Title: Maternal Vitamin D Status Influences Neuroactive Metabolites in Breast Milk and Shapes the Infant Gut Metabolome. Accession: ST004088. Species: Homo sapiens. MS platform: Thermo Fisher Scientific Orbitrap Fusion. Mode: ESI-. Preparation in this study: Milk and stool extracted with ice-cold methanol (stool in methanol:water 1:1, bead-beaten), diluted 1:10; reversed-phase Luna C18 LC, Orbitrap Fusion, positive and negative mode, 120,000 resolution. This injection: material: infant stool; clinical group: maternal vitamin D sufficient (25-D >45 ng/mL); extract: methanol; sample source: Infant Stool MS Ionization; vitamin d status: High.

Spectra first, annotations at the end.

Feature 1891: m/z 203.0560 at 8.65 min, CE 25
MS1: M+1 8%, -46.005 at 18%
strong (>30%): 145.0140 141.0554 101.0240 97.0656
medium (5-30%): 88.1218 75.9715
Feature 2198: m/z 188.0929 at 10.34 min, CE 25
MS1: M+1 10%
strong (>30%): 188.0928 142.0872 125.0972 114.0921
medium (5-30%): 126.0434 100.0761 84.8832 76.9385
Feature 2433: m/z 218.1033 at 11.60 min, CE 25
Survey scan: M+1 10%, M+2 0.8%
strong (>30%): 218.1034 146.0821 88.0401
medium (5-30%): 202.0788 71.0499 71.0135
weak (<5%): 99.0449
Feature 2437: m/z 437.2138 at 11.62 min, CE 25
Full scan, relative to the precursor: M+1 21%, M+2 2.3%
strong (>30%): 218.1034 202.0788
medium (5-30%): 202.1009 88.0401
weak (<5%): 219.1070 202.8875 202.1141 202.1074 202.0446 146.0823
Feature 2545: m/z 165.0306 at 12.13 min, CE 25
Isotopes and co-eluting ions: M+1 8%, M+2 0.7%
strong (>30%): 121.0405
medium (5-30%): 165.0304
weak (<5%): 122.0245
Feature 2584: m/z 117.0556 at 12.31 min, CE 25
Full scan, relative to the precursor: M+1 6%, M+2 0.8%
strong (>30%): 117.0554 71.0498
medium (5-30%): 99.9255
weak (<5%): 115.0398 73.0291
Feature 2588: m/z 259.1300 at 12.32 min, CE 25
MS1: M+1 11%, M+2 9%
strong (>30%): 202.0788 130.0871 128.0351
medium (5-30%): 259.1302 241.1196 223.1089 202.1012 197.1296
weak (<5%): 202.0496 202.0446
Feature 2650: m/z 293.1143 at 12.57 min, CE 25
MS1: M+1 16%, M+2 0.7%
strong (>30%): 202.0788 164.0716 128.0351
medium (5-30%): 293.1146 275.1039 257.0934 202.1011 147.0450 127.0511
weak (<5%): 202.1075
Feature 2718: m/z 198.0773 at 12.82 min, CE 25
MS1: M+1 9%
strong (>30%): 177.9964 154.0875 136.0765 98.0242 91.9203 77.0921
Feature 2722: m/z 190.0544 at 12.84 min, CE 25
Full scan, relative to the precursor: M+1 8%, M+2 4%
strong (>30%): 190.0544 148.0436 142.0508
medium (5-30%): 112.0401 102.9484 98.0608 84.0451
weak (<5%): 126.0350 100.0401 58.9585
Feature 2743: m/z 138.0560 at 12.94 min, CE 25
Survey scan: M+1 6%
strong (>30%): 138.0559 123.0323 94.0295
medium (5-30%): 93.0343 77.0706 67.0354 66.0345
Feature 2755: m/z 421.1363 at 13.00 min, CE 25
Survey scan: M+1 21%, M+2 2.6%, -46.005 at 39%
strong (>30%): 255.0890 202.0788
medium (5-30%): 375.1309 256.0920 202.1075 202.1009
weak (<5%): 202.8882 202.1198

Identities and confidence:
1891 (203.0560): Composition C8H11O6-; not identified further.
Peak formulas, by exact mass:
m/z 97.0656 C6H9O-
m/z 101.0240 C4H5O3-
m/z 141.0554 C7H9O3-
m/z 145.0140 C5H5O5-
2198 (188.0929): Composition C8H14NO4-; not identified further.
Peak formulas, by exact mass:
m/z 100.0761 C5H10NO-
m/z 114.0921 C6H12NO-
m/z 142.0872 C7H12NO2-
m/z 188.0928 C8H14NO4- (precursor)
2433 (218.1033): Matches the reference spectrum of pantothenic acid. Formula C9H17NO5, ion [M-H]-, structure CC(C)(CO)C(O)C(=O)NCCC(=O)O. (Organic oxygen compounds / Organooxygen compounds).
Peak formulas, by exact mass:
m/z 71.0135 C3H3O2-
m/z 71.0499 C4H7O- from *C(C)(C)CO
m/z 88.0401 C3H6NO2-
m/z 99.0449 C5H7O2-
m/z 146.0821 C6H12NO3- from *NC(=O)C(O)C(C)(C)CO
m/z 218.1034 C9H16NO5- (precursor)
2437 (437.2138): Composition C18H33N2O10-; not identified further.
Peak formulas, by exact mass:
m/z 88.0401 C3H6NO2-
m/z 218.1034 C9H16NO5-
2545 (165.0306): Likely formula C7H6N2O3 ([M-H]-, ion C7H5N2O3-).
Peak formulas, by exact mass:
m/z 121.0405 C6H5N2O-
m/z 165.0304 C7H5N2O3- (precursor)
2584 (117.0556): Composition C5H9O3-; not identified further.
Peak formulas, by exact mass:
m/z 71.0498 C4H7O-
m/z 73.0291 C3H5O2-
m/z 117.0554 C5H9O3- (precursor)
2588 (259.1300): Composition C11H19N2O5-; not identified further. Likely class: Carboxylic acids and derivatives.
Peak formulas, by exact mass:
m/z 128.0351 C5H6NO3-
m/z 130.0871 C6H12NO2-
m/z 197.1296 C10H17N2O2-
m/z 223.1089 C11H15N2O3-
m/z 241.1196 C11H17N2O4-
m/z 259.1302 C11H19N2O5- (precursor)
2650 (293.1143): Composition C14H17N2O5-; not identified further. Likely class: Carboxylic acids and derivatives.
Peak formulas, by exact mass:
m/z 127.0511 C5H7N2O2-
m/z 128.0351 C5H6NO3-
m/z 147.0450 C9H7O2-
m/z 164.0716 C9H10NO2-
m/z 257.0934 C14H13N2O3-
m/z 275.1039 C14H15N2O4-
m/z 293.1146 C14H17N2O5- (precursor)
2718 (198.0773): Composition C9H12NO4-; not identified further.
Peak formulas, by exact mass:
m/z 98.0242 C4H4NO2-
m/z 136.0765 C8H10NO-
m/z 154.0875 C8H12NO2-
2722 (190.0544): Putatively N-acetyl-dl-methionine (C7H13NO3S, [M-H]-): CSCCC(NC(C)=O)C(=O)O.
Peak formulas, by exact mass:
m/z 84.0451 C4H6NO-
m/z 98.0608 C5H8NO-
m/z 100.0401 C4H6NO2-
m/z 112.0401 C5H6NO2-
m/z 142.0508 C6H8NO3-
m/z 148.0436 C5H10NO2S-
m/z 190.0544 C7H12NO3S- (precursor)
2743 (138.0560): Likely formula C7H9NO2 ([M-H]-, ion C7H8NO2-).
Possible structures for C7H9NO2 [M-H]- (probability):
deferiprone, Cc1c(O)c(=O)ccn1C, p=0.33
3-[hydroxy(methyl)amino]phenol, CN(O)c1cccc(O)c1, p=0.06
N-(3-methoxyphenyl)hydroxylamine, COc1cccc(NO)c1, p=0.05
other, p=0.56
Peak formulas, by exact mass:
m/z 66.0345 C4H4N-
m/z 93.0343 C6H5O-
m/z 94.0295 C5H4NO-
m/z 123.0323 C6H5NO2-•
m/z 138.0559 C7H8NO2- (precursor)
2755 (421.1363): Composition C18H21N4O8-; not identified further. Likely class: Pteridines and derivatives.
Peak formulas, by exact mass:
m/z 255.0890 C13H11N4O2-
m/z 375.1309 C17H19N4O6-
